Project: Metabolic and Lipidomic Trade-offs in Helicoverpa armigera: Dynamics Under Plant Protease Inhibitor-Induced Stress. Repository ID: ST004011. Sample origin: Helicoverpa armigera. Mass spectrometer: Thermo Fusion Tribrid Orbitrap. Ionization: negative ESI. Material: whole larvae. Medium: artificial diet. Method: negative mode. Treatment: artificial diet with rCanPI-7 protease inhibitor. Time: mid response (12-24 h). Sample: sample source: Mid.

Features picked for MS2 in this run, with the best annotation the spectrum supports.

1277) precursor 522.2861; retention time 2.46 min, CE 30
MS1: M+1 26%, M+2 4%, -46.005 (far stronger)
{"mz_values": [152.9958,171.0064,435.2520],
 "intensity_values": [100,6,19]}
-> Composition C24H45NO9P-; not identified further.

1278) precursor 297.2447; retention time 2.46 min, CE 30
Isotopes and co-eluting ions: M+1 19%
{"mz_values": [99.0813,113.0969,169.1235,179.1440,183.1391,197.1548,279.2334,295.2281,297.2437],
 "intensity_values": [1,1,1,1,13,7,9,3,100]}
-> Peaks explained: 279.2334 C18H31O2-, 197.1548 C12H21O2-, 183.1391 C11H19O2-. Composition C18H33O3-; not identified further.

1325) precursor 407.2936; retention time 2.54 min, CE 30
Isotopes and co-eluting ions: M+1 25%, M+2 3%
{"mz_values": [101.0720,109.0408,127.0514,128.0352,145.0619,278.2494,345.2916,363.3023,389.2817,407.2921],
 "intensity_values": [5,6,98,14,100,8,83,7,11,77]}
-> C23H39N2O4-; most likely C23H40N2O4 as [M-H]-. No structure assigned. Likely class: Carboxylic acids and derivatives.

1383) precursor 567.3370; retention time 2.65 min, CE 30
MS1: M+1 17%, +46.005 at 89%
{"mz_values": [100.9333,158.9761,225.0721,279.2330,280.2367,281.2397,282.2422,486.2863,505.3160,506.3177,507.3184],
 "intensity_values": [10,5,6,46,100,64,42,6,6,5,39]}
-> No annotation.

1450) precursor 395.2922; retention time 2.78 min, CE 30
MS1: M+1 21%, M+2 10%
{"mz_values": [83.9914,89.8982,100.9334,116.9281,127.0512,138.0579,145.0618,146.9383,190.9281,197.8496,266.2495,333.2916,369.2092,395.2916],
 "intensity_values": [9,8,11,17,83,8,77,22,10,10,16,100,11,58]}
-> Fragment formulas: 333.2916 C21H37N2O-, 145.0618 C5H9N2O3-, 127.0512 C5H7N2O2-. C22H39N2O4-; most likely C22H40N2O4 as [M-H]-. No structure assigned. Likely class: Carboxylic acids and derivatives.

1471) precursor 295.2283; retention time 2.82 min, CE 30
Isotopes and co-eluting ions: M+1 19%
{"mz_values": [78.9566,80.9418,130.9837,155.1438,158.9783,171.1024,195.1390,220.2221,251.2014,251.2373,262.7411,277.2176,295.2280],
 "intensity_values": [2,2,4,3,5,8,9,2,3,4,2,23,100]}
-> Composition C18H31O3-; not identified further. Likely class: Fatty Acyls.

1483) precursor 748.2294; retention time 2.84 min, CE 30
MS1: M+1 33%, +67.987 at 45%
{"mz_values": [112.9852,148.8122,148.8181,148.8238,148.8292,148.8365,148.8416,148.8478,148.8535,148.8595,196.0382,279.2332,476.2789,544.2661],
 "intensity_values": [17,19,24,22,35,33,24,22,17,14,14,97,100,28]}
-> No confident match or formula.

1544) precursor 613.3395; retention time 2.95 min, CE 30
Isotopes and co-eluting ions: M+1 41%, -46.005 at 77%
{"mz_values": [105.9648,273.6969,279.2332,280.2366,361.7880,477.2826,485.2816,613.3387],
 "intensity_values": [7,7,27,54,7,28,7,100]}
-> Not annotated.

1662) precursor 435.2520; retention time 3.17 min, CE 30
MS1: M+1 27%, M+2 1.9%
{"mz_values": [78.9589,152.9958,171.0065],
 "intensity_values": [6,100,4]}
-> Composition C21H40O7P-; not identified further. May be an in-source fragment.

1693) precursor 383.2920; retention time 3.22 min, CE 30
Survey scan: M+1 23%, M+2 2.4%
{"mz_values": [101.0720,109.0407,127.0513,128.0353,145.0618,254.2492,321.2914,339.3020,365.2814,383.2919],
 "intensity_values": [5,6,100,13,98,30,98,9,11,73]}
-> Assigned ions: 145.0618 C5H9N2O3-, 127.0513 C5H7N2O2-. Composition C21H39N2O4-; not identified further.

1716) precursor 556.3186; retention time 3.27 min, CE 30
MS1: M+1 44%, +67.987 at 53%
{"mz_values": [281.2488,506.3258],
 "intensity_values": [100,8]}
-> Lipid LPC 18:1 (C26H52NO7P, [M+Cl]-); chains and positions are not fixed.

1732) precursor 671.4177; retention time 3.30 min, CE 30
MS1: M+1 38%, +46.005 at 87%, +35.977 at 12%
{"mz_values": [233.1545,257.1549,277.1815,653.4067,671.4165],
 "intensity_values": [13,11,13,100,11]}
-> C39H59O9- fits the precursor and fragments; [M-H]- of C39H60O9. Structure not assigned.

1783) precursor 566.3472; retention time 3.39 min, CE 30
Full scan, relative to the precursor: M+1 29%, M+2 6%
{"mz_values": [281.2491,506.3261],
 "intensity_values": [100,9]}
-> C27H53NO9P-; most likely C26H52NO7P as [M+HCOO]-. No structure assigned. Likely class: Glycerophospholipids.

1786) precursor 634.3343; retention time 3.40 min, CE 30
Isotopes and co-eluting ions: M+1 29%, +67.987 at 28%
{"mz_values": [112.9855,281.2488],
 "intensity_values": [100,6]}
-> Composition C28H54NNaO11P-; not identified further. This ion alone may not settle the call.

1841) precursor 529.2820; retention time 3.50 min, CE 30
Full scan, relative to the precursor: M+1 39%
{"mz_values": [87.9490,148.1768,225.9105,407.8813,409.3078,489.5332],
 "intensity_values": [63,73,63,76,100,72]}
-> No confident match or formula.

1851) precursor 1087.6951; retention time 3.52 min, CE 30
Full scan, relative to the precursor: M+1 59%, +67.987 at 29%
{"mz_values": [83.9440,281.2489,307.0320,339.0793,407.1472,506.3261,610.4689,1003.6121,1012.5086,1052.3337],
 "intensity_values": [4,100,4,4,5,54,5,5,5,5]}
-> Unassigned.

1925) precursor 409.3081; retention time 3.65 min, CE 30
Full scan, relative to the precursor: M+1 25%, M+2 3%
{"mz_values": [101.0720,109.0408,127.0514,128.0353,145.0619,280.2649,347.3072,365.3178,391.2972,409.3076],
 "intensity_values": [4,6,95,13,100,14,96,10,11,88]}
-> Composition C23H41N2O4-; not identified further. Likely class: Carboxylic acids and derivatives.

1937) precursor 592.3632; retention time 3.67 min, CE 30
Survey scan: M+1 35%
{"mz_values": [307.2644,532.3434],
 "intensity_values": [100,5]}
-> lysophosphatidylcholine; LPC 20:2; C28H54NO7P; [M+HCOO]-.

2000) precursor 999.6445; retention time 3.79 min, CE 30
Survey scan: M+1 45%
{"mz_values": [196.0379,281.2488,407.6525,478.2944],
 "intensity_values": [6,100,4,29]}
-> Not annotated.

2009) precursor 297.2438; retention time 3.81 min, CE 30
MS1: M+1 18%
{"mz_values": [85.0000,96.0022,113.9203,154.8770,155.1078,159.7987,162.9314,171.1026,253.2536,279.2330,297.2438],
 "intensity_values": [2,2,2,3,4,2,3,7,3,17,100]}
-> Composition C18H33O3-; not identified further. Likely class: Fatty Acyls.

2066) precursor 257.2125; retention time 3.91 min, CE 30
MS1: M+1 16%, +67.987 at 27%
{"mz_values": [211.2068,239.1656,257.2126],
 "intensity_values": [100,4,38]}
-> Composition C15H29O3-; not identified further.

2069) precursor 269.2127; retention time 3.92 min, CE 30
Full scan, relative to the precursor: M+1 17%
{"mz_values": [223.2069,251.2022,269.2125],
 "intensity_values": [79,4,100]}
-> Composition C16H29O3-; not identified further.

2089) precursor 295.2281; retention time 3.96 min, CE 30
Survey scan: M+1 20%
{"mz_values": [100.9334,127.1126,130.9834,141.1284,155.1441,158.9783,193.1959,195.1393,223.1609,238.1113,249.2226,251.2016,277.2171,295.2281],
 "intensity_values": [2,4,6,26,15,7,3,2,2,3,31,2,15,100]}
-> Tentative: FA 18:2;O (C18H32O3, [M-H]-). Belongs to fatty acid.

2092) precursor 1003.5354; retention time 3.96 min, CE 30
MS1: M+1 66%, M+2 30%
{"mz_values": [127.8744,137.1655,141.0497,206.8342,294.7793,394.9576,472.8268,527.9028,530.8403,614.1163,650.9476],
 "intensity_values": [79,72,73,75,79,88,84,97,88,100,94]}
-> Not annotated.

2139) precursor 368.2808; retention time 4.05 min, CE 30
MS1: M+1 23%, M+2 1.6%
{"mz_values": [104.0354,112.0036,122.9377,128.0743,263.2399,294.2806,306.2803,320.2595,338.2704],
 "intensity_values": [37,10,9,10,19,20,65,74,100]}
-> Main product ions: 338.2704 C20H36NO3-, 320.2595 C20H34NO2-, 306.2803 C20H36NO-. C21H38NO4-; most likely C21H39NO4 as [M-H]-. No structure assigned.

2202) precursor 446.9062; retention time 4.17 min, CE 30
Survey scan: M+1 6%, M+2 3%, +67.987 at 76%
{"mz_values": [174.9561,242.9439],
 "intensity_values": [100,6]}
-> No confident match or formula.

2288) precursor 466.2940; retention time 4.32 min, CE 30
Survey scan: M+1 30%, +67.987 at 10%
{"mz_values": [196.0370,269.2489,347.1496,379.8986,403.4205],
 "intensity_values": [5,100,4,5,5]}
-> lysophosphatidylethanolamine; LPE 17:0; C22H46NO7P; [M-H]-.

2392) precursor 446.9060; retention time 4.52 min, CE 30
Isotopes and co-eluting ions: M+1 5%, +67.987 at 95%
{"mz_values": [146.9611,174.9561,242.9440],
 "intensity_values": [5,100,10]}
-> Unknown.

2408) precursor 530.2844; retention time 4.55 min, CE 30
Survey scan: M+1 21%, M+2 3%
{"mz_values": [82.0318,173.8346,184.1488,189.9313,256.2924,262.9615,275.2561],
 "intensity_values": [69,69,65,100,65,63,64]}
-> Unknown.

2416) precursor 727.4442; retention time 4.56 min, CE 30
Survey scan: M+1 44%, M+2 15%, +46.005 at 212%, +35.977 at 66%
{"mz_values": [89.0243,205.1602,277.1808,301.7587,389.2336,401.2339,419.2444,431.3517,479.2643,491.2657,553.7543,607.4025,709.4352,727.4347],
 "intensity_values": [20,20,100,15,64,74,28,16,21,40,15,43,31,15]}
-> Fragments: 607.4025 C38H55O6-, 401.2339 C24H33O5-, 389.2336 C23H33O5-, 277.1808 C17H25O3-. C42H63O10-; most likely C42H64O10 as [M-H]-. No structure assigned.

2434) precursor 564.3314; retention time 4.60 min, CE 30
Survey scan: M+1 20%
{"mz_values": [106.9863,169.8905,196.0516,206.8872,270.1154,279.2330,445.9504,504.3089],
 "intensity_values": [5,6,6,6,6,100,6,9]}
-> Peaks explained: 504.3089 C25H47NO7P-, 279.2330 C18H31O2-. LPC 18:2, C26H50NO7P, [M+HCOO]-; lysophosphatidylcholine by its class-specific fragments.

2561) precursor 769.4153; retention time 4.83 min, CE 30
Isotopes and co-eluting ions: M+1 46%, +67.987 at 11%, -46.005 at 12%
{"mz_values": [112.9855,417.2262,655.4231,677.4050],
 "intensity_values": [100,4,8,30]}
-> Composition C41H60F3O10-; not identified further. Likely class: Benzene and substituted derivatives. This ion alone may not settle the call.

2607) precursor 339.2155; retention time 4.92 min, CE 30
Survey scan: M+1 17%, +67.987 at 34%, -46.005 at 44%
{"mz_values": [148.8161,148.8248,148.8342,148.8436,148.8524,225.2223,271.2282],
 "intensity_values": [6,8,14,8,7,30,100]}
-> Composition C17H32NaO5-; not identified further. Likely class: Fatty Acyls. This ion alone may not settle the call.
